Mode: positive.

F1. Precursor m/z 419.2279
strong (>30%): 83.0493 [C5H7O+] 101.0597 [C5H9O2+]
medium (5-30%): 183.1017 [C10H15O3+] 201.1117 [C10H17O4+] 119.0704 [C5H11O3+]
ID: Best ion formula, uncertain: C20H35O9+. This ion alone may not settle the call. Confidence 0.84. Retention 535 s.

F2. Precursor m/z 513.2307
strong (>30%): 513.2277 [C23H38NaO11+ precursor] 309.1310 [C14H22NaO6+]
medium (5-30%): 327.1409 [C14H24NaO7+ (C9H14O4 lost)] 227.0888 [C9H16NaO5+] 409.1828 [C19H30NaO8+ (C4H8O3 lost)] 223.0942 [C10H16NaO4+] 209.0784 [C9H14NaO4+] 95.0856 [C7H11+] 81.0700 [C6H9+] 107.0855 [C8H11+] 109.1012 [C8H13+] 133.1012 119.0855 [C9H11+] 105.0700 [C8H9+] 93.0699 [C7H9+] 121.1012 149.0962 [C10H13O+] 145.1009 95.0493 [C6H7O+] 109.0648 [C7H9O+] 413.1765 131.0855 [C10H11+] 123.0802 159.1170 [C12H15+] 323.1464 [C15H24NaO6+ (C8H14O5 lost)] 157.1010 [C12H13+] 97.0646 [C6H9O+] 147.1167 [C11H15+]
ID: C23H38NaO11+; most likely C23H38O11 as [M+Na]+. No structure assigned. Likely class: Carboxylic acids and derivatives. This ion alone may not settle the call. Confidence 0.92. Retention 541 s.

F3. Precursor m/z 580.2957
strong (>30%): 83.0492 [C5H7O+] 169.0858 [C9H13O3+] 155.0702 [C8H11O3+] 101.0597 [C5H9O2+]
medium (5-30%): 87.0441 [C4H7O2+] 187.0966 [C9H15O4+] 173.0811 [C8H13O4+] 273.1325 [C13H21O6+] 255.1227 [C13H19O5+] 105.0545 [C4H9O3+] 109.0286 [C6H5O2+] 95.0855 [C7H11+] 109.0647 [C7H9O+] 127.0388 [C6H7O3+] 95.0491 [C6H7O+] 121.1009 93.0699 [C7H9+] 259.1172 [C12H19O6+] 183.1017 [C10H15O3+] 107.0854 [C8H11+]
weak (<5%): 191.0912 [C8H15O5+] 133.1012 119.0854 [C9H11+] 109.1010 [C8H13+] 359.1706 [C17H27O8+] 81.0699 [C6H9+] 99.0441 [C5H7O2+] 149.0959 [C10H13O+]
ID: C26H46NO13+; most likely C26H42O13 as [M+NH4]+. No structure assigned. Likely class: Carboxylic acids and derivatives. Confidence 0.96. Retention 550 s.

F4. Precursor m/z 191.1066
strong (>30%): 133.1010 131.0854 [C10H11+ (C2H4O2 lost)] 109.0647 [C7H9O+ (C5H6O lost)] 173.1323 191.1069 [C12H15O2+ precursor] 97.0647 [C6H9O+ (C6H6O lost)] 135.0802 [C9H11O+ (C3H4O lost)]
medium (5-30%): 149.0959 [C10H13O+ (C2H2O lost)] 107.0854 [C8H11+ (C4H4O2 lost)] 121.1010 105.0698 [C8H9+ (C4H6O2 lost)] 145.1010 173.0960 [C12H13O+ (H2O lost)] 149.1323 95.0854 [C7H11+ (C5H4O2 lost)] 81.0699 [C6H9+ (C6H6O2 lost)] 93.0698 [C7H9+ (C5H6O2 lost)] 119.0854 [C9H11+ (C3H4O2 lost)] 121.0647 [C8H9O+ (C4H6O lost)] 147.1165 [C11H15+ (CO2 lost)] 91.0541 [C7H7+ (C5H8O2 lost)] 109.0284 [C6H5O2+ (C6H10 lost)] 147.0803 [C10H11O+ (C2H4O lost)] 95.0490 [C6H7O+ (C6H8O lost)] 109.1011 [C8H13+ (C4H2O2 lost)] 135.1165 [C10H15+ (C2O2 lost)] 117.0696 [C9H9+ (C3H6O2 lost)] 79.0543 [C6H7+ (C6H8O2 lost)]
ID: Composition C12H15O2+; not identified further. Confidence 1.00. Retention 562 s.

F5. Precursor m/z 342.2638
strong (>30%): 85.0284 [C4H5O2+] 342.2636 [C19H36NO4+ precursor] 283.1902 [C16H27O4+ (C3H9N lost)]
medium (5-30%): 181.1585 [C12H21O+ (C7H15NO3 lost)] 199.1688 [C12H23O2+ (C7H13NO2 lost)] 219.1378 261.1483 95.0855 [C7H11+] 107.0854 [C8H11+]
weak (<5%): 81.0700 [C6H9+] 119.0854 [C9H11+] 121.1010 99.0439 [C5H7O2+] 109.1011 [C8H13+] 83.0856 [C6H11+] 93.0698 [C7H9+]
ID: [M+H]+ of CAR 12:1, C19H35NO4 (rule-based lipid annotation). Retention 553 s.

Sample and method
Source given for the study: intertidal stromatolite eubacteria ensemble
Mass spectrometer: Q Exactive
Site: S7
Extract: methanol (100%)
Setting: stromatolite barrage pool
Material: pool water (dissolved organic matter)
Method: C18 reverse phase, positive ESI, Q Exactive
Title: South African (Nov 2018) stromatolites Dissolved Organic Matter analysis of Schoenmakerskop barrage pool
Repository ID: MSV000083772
